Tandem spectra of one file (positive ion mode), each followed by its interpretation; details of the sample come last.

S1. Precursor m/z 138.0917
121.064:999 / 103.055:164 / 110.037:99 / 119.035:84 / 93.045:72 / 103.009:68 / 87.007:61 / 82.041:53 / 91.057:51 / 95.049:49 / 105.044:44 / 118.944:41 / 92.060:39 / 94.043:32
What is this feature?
Composition C8H12NO+; not identified further. Estimated probability 0.95. It comes off at 0.6 min.
Assigned peaks: 121.064 = C8H9O+ (loss of NH3); 103.055 = C8H7+ (loss of H2O + NH3); 95.049 = C6H7O+ (loss of C2H5N)

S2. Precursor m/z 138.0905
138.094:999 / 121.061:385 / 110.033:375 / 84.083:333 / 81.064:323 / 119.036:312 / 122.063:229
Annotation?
Unassigned. It comes off at 0.9 min.

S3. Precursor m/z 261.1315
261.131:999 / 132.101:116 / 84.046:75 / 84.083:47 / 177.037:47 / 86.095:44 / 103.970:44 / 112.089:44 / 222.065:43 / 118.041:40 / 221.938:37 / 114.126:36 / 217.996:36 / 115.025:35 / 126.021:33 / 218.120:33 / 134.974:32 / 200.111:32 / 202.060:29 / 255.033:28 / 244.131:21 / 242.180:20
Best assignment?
Unassigned. It comes off at 0.9 min.

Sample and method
Organism: Homo sapiens
Mass spectrometer: maXis
Sample: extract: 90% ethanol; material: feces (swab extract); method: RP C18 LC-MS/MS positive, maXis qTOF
Title: AMG 500 antibiotics 09222016
Tags: Fecal, American Gut, antibiotic
